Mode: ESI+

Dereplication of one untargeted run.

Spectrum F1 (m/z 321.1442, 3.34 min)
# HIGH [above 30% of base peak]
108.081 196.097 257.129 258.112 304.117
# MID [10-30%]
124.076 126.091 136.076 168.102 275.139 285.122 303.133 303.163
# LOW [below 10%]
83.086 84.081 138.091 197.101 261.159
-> Best ion formula, uncertain: C16H21N2O5+.
Peak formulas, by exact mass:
  83.086 C6H11+
  84.081 C5H10N+
  108.081 C7H10N+
  124.076 C7H10NO+
  126.091 C7H12NO+
  136.076 C8H10NO+
  138.091 C8H12NO+
  168.102 C9H14NO2+
  196.097 C10H14NO3+
  257.129 C15H17N2O2+ (loss of CH2O2 + H2O)
  258.112 C15H16NO3+ (loss of CH5NO2)
  275.139 C15H19N2O3+ (loss of CH2O2)
  285.122 C16H17N2O3+ (loss of 2 H2O)
  303.133 C16H19N2O4+ (loss of H2O)
  304.117 C16H18NO5+ (loss of NH3)

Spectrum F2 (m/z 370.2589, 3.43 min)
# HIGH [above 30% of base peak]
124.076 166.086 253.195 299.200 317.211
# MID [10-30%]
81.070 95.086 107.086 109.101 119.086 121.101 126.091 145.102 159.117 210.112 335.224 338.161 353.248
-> The ion is C20H36NO5+.
Peak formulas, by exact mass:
  81.070 C6H9+
  95.086 C7H11+
  107.086 C8H11+
  109.101 C8H13+
  119.086 C9H11+
  121.101 C9H13+
  145.102 C11H13+
  159.117 C12H15+
  166.086 C9H12NO2+
  210.112 C11H16NO3+
  253.195 C19H25+
  299.200 C20H27O2+ (loss of H9NO3)
  317.211 C20H29O3+ (loss of 2 H2O + NH3)
  335.224 C20H31O4+ (loss of H2O + NH3)

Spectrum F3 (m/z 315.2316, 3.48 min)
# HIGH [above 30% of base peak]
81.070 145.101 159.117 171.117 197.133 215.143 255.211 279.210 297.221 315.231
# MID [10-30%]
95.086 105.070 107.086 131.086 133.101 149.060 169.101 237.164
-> The ion is C21H31O2+.
Peak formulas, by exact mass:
  81.070 C6H9+
  95.086 C7H11+
  105.070 C8H9+
  107.086 C8H11+
  131.086 C10H11+
  133.101 C10H13+
  145.101 C11H13+
  149.060 C9H9O2+
  159.117 C12H15+
  169.101 C13H13+
  171.117 C13H15+
  197.133 C15H17+
  215.143 C15H19O+
  237.164 C18H21+ (loss of C3H10O2)
  255.211 C19H27+ (loss of C2H4O2)
  279.210 C21H27+ (loss of 2 H2O)
  297.221 C21H29O+ (loss of H2O)
  315.231 C21H31O2+ precursor

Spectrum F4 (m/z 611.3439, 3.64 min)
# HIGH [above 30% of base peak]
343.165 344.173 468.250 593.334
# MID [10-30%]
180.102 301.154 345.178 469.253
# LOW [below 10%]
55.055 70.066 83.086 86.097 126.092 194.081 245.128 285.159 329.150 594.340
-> Likely formula C33H46N4O7 ([M+H]+, ion C33H47N4O7+). Class: Tetrapyrroles and derivatives.
Peak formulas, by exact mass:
  55.055 C4H7+
  70.066 C4H8N+
  83.086 C6H11+
  86.097 C5H12N+
  126.092 C7H12NO+
  180.102 C10H14NO2+
  194.081 C10H12NO3+
  245.128 C14H17N2O2+
  285.159 C17H21N2O2+
  301.154 C17H21N2O3+
  329.150 C18H21N2O4+
  343.165 C19H23N2O4+
  344.173 C19H24N2O4+•
  468.250 C26H34N3O5+
  593.334 C33H45N4O6+ (loss of H2O)

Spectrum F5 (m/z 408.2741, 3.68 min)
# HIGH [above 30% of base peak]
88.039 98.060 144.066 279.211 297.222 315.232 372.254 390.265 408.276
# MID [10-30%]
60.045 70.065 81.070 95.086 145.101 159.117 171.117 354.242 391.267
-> The ion is C23H38NO5+.
Peak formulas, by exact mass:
  60.045 C2H6NO+
  70.065 C4H8N+
  81.070 C6H9+
  88.039 C3H6NO2+
  95.086 C7H11+
  98.060 C5H8NO+
  144.066 C6H10NO3+
  145.101 C11H13+
  159.117 C12H15+
  171.117 C13H15+
  279.211 C21H27+
  297.222 C21H29O+
  315.232 C21H31O2+ (loss of C2H7NO3)
  354.242 C23H32NO2+ (loss of 3 H2O)
  372.254 C23H34NO3+ (loss of 2 H2O)
  390.265 C23H36NO4+ (loss of H2O)
  408.276 C23H38NO5+ precursor

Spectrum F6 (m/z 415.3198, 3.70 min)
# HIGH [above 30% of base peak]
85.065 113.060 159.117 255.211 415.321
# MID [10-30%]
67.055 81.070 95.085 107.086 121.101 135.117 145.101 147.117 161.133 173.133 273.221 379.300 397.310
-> Level 3: related to the [M+H-H2O]+ ion of Tigogenin, CC1CCC2(OC1)OC1CC3C4CCC5CC(O)CCC5(C)C4CCC3(C)C1C2C, with +O (+15.9949 Da). That gives C27H43O3+. Reads as an extra oxygen (hydroxylated or oxidized form). Treat the relationship as a lead only.
Peak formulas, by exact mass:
  67.055 C5H7+
  81.070 C6H9+
  85.065 C5H9O+
  95.085 C7H11+
  107.086 C8H11+
  113.060 C6H9O2+
  121.101 C9H13+
  135.117 C10H15+
  145.101 C11H13+
  147.117 C11H15+
  159.117 C12H15+
  161.133 C12H17+
  173.133 C13H17+
  255.211 C19H27+
  397.310 C27H41O2+ (loss of H2O)
  415.321 C27H43O3+ precursor

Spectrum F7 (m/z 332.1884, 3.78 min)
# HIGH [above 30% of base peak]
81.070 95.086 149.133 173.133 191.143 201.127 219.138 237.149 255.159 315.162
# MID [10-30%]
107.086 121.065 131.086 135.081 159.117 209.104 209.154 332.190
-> The ion is C16H30NO4S+.
Peak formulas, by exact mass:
  81.070 C6H9+
  95.086 C7H11+
  107.086 C8H11+
  121.065 C8H9O+
  131.086 C10H11+
  135.081 C9H11O+
  149.133 C11H17+
  159.117 C12H15+
  173.133 C13H17+
  191.143 C13H19O+
  201.127 C14H17O+
  209.154 C13H21O2+
  219.138 C14H19O2+
  237.149 C14H21O3+ (loss of C2H9NOS)
  255.159 C14H23O4+ (loss of C2H7NS)
  315.162 C16H27O4S+ (loss of NH3)
  332.190 C16H30NO4S+ precursor

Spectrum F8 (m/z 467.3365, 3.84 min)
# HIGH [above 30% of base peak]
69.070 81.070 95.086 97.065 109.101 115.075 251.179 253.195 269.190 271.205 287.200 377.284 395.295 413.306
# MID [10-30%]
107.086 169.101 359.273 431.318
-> Likely formula C27H46O6 ([M+H]+, ion C27H47O6+).
Possible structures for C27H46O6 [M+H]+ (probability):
  0.10 CC(C(O)CCC(C)(O)CO)C1C(O)CC2C3CC=C4CC(O)CCC4(C)C3C(O)CC21C (in silico)
  0.07 CC(C)(O)CCC(O)C(C)(O)C1CCC2=C3CC(O)C4CC(O)C(O)CC4(C)C3CCC21C
  0.83 other
Peak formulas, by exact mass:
  69.070 C5H9+
  81.070 C6H9+
  95.086 C7H11+
  97.065 C6H9O+
  107.086 C8H11+
  109.101 C8H13+
  115.075 C6H11O2+
  169.101 C13H13+
  251.179 C19H23+
  253.195 C19H25+
  377.284 C27H37O+ (loss of H10O5)
  395.295 C27H39O2+ (loss of H8O4)
  413.306 C27H41O3+ (loss of 3 H2O)
  431.318 C27H43O4+ (loss of 2 H2O)

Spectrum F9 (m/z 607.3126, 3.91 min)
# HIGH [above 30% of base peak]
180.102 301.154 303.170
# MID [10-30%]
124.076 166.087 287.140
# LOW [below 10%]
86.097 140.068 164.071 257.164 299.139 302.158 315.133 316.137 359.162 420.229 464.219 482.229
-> Likely formula C33H42N4O7 ([M+H]+, ion C33H43N4O7+). Class: Tetrapyrroles and derivatives.
Peak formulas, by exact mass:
  86.097 C5H12N+
  124.076 C7H10NO+
  164.071 C9H10NO2+
  166.087 C9H12NO2+
  180.102 C10H14NO2+
  257.164 C16H21N2O+
  287.140 C16H19N2O3+
  299.139 C17H19N2O3+
  301.154 C17H21N2O3+
  303.170 C17H23N2O3+
  315.133 C17H19N2O4+
  359.162 C19H23N2O5+
  420.229 C25H30N3O3+
  464.219 C26H30N3O5+
  482.229 C26H32N3O6+

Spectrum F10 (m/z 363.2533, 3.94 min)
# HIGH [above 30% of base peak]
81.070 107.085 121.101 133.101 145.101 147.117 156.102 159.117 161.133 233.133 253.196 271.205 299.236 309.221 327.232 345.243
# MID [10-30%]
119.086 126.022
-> The ion is C22H35O4+.
Possible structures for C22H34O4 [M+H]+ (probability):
  0.11 CC1C(=O)OC2CC3C4CCC5CC(O)C(O)CC5(C)C4CCC3(C)C21
  0.06 CC(C(=O)O)C1CCC2C3CCC4CC(O)CCC4(C)C3C(=O)CC12C
  0.83 other
Peak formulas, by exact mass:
  81.070 C6H9+
  107.085 C8H11+
  119.086 C9H11+
  121.101 C9H13+
  133.101 C10H13+
  145.101 C11H13+
  147.117 C11H15+
  159.117 C12H15+
  161.133 C12H17+
  253.196 C19H25+
  271.205 C19H27O+ (loss of C3H8O3)
  299.236 C21H31O+ (loss of CH2O2 + H2O)
  309.221 C22H29O+ (loss of 3 H2O)
  327.232 C22H31O2+ (loss of 2 H2O)
  345.243 C22H33O3+ (loss of H2O)

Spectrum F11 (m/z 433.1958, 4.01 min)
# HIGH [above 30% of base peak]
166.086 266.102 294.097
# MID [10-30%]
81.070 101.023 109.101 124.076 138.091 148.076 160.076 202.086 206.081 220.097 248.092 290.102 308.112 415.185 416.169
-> The ion is C22H29N2O7+.
Peak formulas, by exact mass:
  81.070 C6H9+
  101.023 C4H5O3+
  109.101 C8H13+
  124.076 C7H10NO+
  138.091 C8H12NO+
  148.076 C9H10NO+
  160.076 C10H10NO+
  166.086 C9H12NO2+
  202.086 C12H12NO2+
  206.081 C11H12NO3+
  220.097 C12H14NO3+
  248.092 C13H14NO4+
  266.102 C13H16NO5+
  290.102 C15H16NO5+
  294.097 C14H16NO6+
  308.112 C15H18NO6+
  415.185 C22H27N2O6+ (loss of H2O)
  416.169 C22H26NO7+ (loss of NH3)

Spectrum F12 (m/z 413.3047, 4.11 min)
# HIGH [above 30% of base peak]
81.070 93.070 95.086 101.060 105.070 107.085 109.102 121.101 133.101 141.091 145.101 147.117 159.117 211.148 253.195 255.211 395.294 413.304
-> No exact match. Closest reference: 9-acetyl-17-hydroxy-10,14-dimethyl-20-oxahexacyclo[11.9.0.0<2,10>.0<4,9>.0<14, 19>.0<19,21>]docosane, CC(=O)C12CCCCC1CC1C3CC4OC45CC(O)CCC5(C)C3CCC12C ([M+H-H2O]+ 369.2788), shifted by +44.0262 (+C2H4O). That gives C27H41O3+. The scaffold is a hypothesis.
Peak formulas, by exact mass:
  81.070 C6H9+
  93.070 C7H9+
  95.086 C7H11+
  105.070 C8H9+
  107.085 C8H11+
  109.102 C8H13+
  121.101 C9H13+
  133.101 C10H13+
  145.101 C11H13+
  147.117 C11H15+
  159.117 C12H15+
  211.148 C16H19+
  395.294 C27H39O2+ (loss of H2O)
  413.304 C27H41O3+ precursor

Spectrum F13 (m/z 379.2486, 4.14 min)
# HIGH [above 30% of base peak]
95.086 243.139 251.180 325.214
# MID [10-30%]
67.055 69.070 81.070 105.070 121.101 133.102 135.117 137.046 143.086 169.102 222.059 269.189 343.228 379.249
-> Likely formula C22H34O5 ([M+H]+, ion C22H35O5+).
Peak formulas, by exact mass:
  67.055 C5H7+
  69.070 C5H9+
  81.070 C6H9+
  95.086 C7H11+
  105.070 C8H9+
  121.101 C9H13+
  133.102 C10H13+
  135.117 C10H15+
  143.086 C11H11+
  169.102 C13H13+
  251.180 C19H23+
  269.189 C19H25O+
  343.228 C22H31O3+ (loss of 2 H2O)
  379.249 C22H35O5+ precursor

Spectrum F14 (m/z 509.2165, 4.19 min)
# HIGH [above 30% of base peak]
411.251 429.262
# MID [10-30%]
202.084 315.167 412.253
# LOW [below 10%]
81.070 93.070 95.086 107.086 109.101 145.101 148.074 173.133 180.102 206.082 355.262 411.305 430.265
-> Likely formula C24H38O8S ([M+Na]+, ion C24H38NaO8S+).
Possible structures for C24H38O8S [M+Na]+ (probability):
  0.13 CC(CCC(=O)O)C1CCC2C3C(O)CC4CC(OS(=O)(=O)O)CCC4(C)C3CC(=O)C12C (in silico)
  0.13 CC(CCC(=O)O)C1CCC2C3C(OS(=O)(=O)O)CC4CC(=O)CCC4(C)C3CC(O)C12C
  0.03 CC(CCC(=O)O)C1CCC2C3C(=O)CC4CC(O)CCC4(C)C3CC(OS(=O)(=O)O)C12C (in silico)
  0.71 other
Peak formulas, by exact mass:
  81.070 C6H9+
  107.086 C8H11+
  109.101 C8H13+
  145.101 C11H13+
  355.262 C22H36NaO2+
  411.251 C24H36NaO4+ (loss of H2O4S)
  429.262 C24H38NaO5+ (loss of SO3)

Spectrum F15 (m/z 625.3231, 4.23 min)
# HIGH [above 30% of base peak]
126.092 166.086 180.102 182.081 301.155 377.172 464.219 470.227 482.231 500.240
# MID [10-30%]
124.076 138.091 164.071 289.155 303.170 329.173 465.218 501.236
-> Likely formula C33H44N4O8 ([M+H]+, ion C33H45N4O8+). Class: Tetrapyrroles and derivatives.
Peak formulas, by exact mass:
  124.076 C7H10NO+
  126.092 C7H12NO+
  138.091 C8H12NO+
  164.071 C9H10NO2+
  166.086 C9H12NO2+
  180.102 C10H14NO2+
  182.081 C9H12NO3+
  289.155 C16H21N2O3+
  301.155 C17H21N2O3+
  303.170 C17H23N2O3+
  377.172 C19H25N2O6+
  464.219 C26H30N3O5+
  465.218 C30H29N2O3+
  470.227 C25H32N3O6+
  500.240 C26H34N3O7+

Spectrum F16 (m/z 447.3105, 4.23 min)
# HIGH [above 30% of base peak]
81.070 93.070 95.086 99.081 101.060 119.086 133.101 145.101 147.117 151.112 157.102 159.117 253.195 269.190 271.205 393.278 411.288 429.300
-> The ion is C27H43O5+. Class: Steroids and steroid derivatives.
Peak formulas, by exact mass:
  81.070 C6H9+
  93.070 C7H9+
  95.086 C7H11+
  99.081 C6H11O+
  101.060 C5H9O2+
  119.086 C9H11+
  133.101 C10H13+
  145.101 C11H13+
  147.117 C11H15+
  151.112 C10H15O+
  157.102 C12H13+
  159.117 C12H15+
  253.195 C19H25+
  269.190 C19H25O+
  271.205 C19H27O+
  393.278 C27H37O2+ (loss of 3 H2O)
  411.288 C27H39O3+ (loss of 2 H2O)
  429.300 C27H41O4+ (loss of H2O)

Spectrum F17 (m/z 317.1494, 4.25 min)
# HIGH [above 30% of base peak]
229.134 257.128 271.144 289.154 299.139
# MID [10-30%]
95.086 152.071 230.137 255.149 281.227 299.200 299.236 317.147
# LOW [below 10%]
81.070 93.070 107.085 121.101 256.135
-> Likely formula C17H20N2O4 ([M+H]+, ion C17H21N2O4+).
Possible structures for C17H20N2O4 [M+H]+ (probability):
  0.11 CCC1=C(C)C(=O)NC1=Cc1[nH]c(C=O)c(CCC(=O)O)c1C (in silico)
  0.05 CCC1=C(C)C(=Cc2[nH]c(C=O)c(CCC(=O)O)c2C)NC1=O (in silico)
  0.84 other
Peak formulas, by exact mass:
  81.070 C6H9+
  93.070 C7H9+
  95.086 C7H11+
  107.085 C8H11+
  121.101 C9H13+
  152.071 C8H10NO2+
  229.134 C14H17N2O+ (loss of C3H4O3)
  255.149 C16H19N2O+ (loss of CH2O3)
  256.135 C16H18NO2+ (loss of CH3NO2)
  257.128 C15H17N2O2+ (loss of C2H4O2)
  271.144 C16H19N2O2+ (loss of CH2O2)
  289.154 C16H21N2O3+ (loss of CO)
  299.139 C17H19N2O3+ (loss of H2O)
  317.147 C17H21N2O4+ precursor

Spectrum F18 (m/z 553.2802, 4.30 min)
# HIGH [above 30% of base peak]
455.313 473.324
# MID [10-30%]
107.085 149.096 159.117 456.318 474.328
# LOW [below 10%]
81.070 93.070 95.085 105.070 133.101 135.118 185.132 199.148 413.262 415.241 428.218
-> Likely formula C27H46O8S ([M+Na]+, ion C27H46NaO8S+). Class: Steroids and steroid derivatives.
Peak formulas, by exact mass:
  81.070 C6H9+
  93.070 C7H9+
  95.085 C7H11+
  105.070 C8H9+
  107.085 C8H11+
  133.101 C10H13+
  135.118 C10H15+
  149.096 C10H13O+
  159.117 C12H15+
  185.132 C14H17+
  199.148 C15H19+
  455.313 C27H44NaO4+ (loss of H2O4S)
  473.324 C27H46NaO5+ (loss of SO3)

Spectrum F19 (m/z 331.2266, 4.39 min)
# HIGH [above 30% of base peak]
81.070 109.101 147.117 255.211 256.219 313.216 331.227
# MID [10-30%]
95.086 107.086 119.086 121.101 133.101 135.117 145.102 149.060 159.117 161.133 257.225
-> The ion is C21H31O3+. Class: Steroids and steroid derivatives.
Peak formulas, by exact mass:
  81.070 C6H9+
  95.086 C7H11+
  107.086 C8H11+
  109.101 C8H13+
  119.086 C9H11+
  121.101 C9H13+
  133.101 C10H13+
  135.117 C10H15+
  145.102 C11H13+
  147.117 C11H15+
  149.060 C9H9O2+
  159.117 C12H15+
  161.133 C12H17+
  255.211 C19H27+ (loss of C2H4O3)
  256.219 C19H28+•
  313.216 C21H29O2+ (loss of H2O)
  331.227 C21H31O3+ precursor

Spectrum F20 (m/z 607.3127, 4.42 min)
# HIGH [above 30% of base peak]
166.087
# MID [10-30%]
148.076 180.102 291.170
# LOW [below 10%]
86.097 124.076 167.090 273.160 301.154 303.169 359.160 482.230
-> Likely formula C33H42N4O7 ([M+H]+, ion C33H43N4O7+). Class: Tetrapyrroles and derivatives.
Peak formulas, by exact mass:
  86.097 C5H12N+
  148.076 C9H10NO+
  166.087 C9H12NO2+
  180.102 C10H14NO2+
  273.160 C16H21N2O2+
  291.170 C16H23N2O3+
  301.154 C17H21N2O3+
  303.169 C17H23N2O3+

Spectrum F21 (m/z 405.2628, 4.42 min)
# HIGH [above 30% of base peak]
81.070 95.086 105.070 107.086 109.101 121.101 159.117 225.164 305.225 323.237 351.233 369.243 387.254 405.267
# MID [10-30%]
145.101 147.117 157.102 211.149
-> Level 3: related to the [M+H-H2O]+ ion of cholic acid, CC(CCC(=O)O)C1CCC2C3C(O)CC4CC(O)CCC4(C)C3CC(O)C12C, with +O -H2 (+13.9793 Da). That gives C24H37O5+. The formula is firmer than the structure.
Peak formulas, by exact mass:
  81.070 C6H9+
  95.086 C7H11+
  105.070 C8H9+
  107.086 C8H11+
  109.101 C8H13+
  121.101 C9H13+
  145.101 C11H13+
  147.117 C11H15+
  157.102 C12H13+
  159.117 C12H15+
  323.237 C23H31O+ (loss of CH6O4)
  351.233 C24H31O2+ (loss of 3 H2O)
  369.243 C24H33O3+ (loss of 2 H2O)
  387.254 C24H35O4+ (loss of H2O)
  405.267 C24H37O5+ precursor

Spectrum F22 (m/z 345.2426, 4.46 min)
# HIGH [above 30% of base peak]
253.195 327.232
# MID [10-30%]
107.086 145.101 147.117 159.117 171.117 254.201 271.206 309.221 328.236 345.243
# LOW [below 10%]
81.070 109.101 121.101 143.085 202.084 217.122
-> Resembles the [M+H-2H2O]+ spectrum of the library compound (CC(CCCC(=O)O)C1CCC2C3C(O)CC4CC(O)CCC4(C)C3CC(O)C12C, m/z 387.2894); the precursor differs by -C3H6. Ion formula C22H33O3+. The link is tentative.
Peak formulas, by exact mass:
  107.086 C8H11+
  109.101 C8H13+
  121.101 C9H13+
  143.085 C11H11+
  145.101 C11H13+
  147.117 C11H15+
  159.117 C12H15+
  171.117 C13H15+
  217.122 C14H17O2+
  253.195 C19H25+ (loss of C3H8O3)
  309.221 C22H29O+ (loss of 2 H2O)
  327.232 C22H31O2+ (loss of H2O)
  345.243 C22H33O3+ precursor

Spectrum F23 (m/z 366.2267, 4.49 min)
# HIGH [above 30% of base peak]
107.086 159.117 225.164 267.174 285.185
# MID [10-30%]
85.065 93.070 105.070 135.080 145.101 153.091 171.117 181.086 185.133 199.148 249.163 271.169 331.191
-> Likely formula C20H28O5 ([M+NH4]+, ion C20H32NO5+).
Peak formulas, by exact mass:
  85.065 C5H9O+
  93.070 C7H9+
  105.070 C8H9+
  107.086 C8H11+
  135.080 C9H11O+
  145.101 C11H13+
  153.091 C9H13O2+
  159.117 C12H15+
  171.117 C13H15+
  181.086 C10H13O3+
  185.133 C14H17+
  199.148 C15H19+
  225.164 C17H21+
  249.163 C19H21+
  267.174 C19H23O+ (loss of CH9NO4)
  271.169 C18H23O2+ (loss of C2H9NO3)
  285.185 C19H25O2+ (loss of CH7NO3)
  331.191 C20H27O4+ (loss of H2O + NH3)

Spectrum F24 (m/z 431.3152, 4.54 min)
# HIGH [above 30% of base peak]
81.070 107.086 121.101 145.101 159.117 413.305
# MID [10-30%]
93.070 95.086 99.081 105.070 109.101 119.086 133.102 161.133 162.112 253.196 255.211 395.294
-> Level 3: related to the [M+H-2H2O]+ ion of Muricholic acid, CC(CCC(=O)O)C1CCC2C3C(O)C(O)C4CC(O)CCC4(C)C3CCC12C, with +C3H6O (+58.0419 Da). That gives C27H43O4+. The link is tentative.
Peak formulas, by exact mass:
  81.070 C6H9+
  93.070 C7H9+
  95.086 C7H11+
  105.070 C8H9+
  107.086 C8H11+
  109.101 C8H13+
  119.086 C9H11+
  121.101 C9H13+
  133.102 C10H13+
  145.101 C11H13+
  159.117 C12H15+
  161.133 C12H17+
  255.211 C19H27+
  395.294 C27H39O2+ (loss of 2 H2O)
  413.305 C27H41O3+ (loss of H2O)

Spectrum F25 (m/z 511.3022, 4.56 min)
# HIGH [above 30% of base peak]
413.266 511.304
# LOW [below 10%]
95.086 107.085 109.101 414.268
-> Likely formula C29H44O6 ([M+Na]+, ion C29H44NaO6+).
Peak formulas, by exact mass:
  107.085 C8H11+
  109.101 C8H13+
  511.304 C29H44NaO6+ precursor

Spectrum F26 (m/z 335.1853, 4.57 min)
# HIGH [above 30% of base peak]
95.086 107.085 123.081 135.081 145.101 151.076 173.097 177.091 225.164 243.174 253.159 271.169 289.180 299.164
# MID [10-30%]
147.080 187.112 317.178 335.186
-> Best ion formula, uncertain: C19H27O5+.
Peak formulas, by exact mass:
  95.086 C7H11+
  107.085 C8H11+
  123.081 C8H11O+
  135.081 C9H11O+
  145.101 C11H13+
  147.080 C10H11O+
  151.076 C9H11O2+
  173.097 C12H13O+
  177.091 C11H13O2+
  187.112 C13H15O+
  225.164 C17H21+
  243.174 C17H23O+ (loss of C2H4O4)
  253.159 C18H21O+ (loss of CH6O4)
  271.169 C18H23O2+ (loss of CH2O2 + H2O)
  289.180 C18H25O3+ (loss of CH2O2)
  299.164 C19H23O3+ (loss of 2 H2O)
  335.186 C19H27O5+ precursor

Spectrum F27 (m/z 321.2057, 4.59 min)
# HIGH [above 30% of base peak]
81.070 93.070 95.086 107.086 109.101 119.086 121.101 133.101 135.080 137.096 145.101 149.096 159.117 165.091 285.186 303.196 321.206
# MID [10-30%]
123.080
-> The ion is C19H29O4+.
Peak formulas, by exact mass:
  81.070 C6H9+
  93.070 C7H9+
  95.086 C7H11+
  107.086 C8H11+
  109.101 C8H13+
  119.086 C9H11+
  121.101 C9H13+
  123.080 C8H11O+
  133.101 C10H13+
  135.080 C9H11O+
  137.096 C9H13O+
  145.101 C11H13+
  149.096 C10H13O+
  159.117 C12H15+
  165.091 C10H13O2+
  285.186 C19H25O2+ (loss of 2 H2O)
  303.196 C19H27O3+ (loss of H2O)
  321.206 C19H29O4+ precursor

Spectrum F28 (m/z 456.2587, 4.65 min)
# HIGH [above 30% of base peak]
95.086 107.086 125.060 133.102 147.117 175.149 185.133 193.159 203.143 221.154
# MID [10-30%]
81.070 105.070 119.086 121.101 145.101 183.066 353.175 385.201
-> Likely formula C23H34O8 ([M+NH4]+, ion C23H38NO8+).
Peak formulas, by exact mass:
  81.070 C6H9+
  95.086 C7H11+
  105.070 C8H9+
  107.086 C8H11+
  119.086 C9H11+
  121.101 C9H13+
  125.060 C7H9O2+
  133.102 C10H13+
  145.101 C11H13+
  147.117 C11H15+
  175.149 C13H19+
  183.066 C9H11O4+
  185.133 C14H17+
  193.159 C13H21O+
  203.143 C14H19O+
  221.154 C14H21O2+
  353.175 C22H25O4+
  385.201 C23H29O5+ (loss of H9NO3)

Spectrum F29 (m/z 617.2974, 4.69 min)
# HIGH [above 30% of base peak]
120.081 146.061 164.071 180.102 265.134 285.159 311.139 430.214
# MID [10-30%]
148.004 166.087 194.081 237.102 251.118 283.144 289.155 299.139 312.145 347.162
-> Likely formula C34H40N4O7 ([M+H]+, ion C34H41N4O7+).
Possible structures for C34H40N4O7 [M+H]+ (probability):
  0.11 C=CC1=C(C)C(Cc2[nH]c(C3c4[nH]c(Cc5[nH]c(C=O)c(C)c5CC)c(C)c4C(O)C3C(=O)O)c(CCC(=O)O)c2C)NC1=O (in silico)
  0.89 other
Peak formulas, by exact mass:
  120.081 C8H10N+
  146.061 C9H8NO+
  164.071 C9H10NO2+
  166.087 C9H12NO2+
  180.102 C10H14NO2+
  194.081 C10H12NO3+
  237.102 C15H13N2O+
  251.118 C16H15N2O+
  265.134 C17H17N2O+
  283.144 C17H19N2O2+
  285.159 C17H21N2O2+
  289.155 C16H21N2O3+
  299.139 C17H19N2O3+
  311.139 C18H19N2O3+
  347.162 C18H23N2O5+
  430.214 C26H28N3O3+
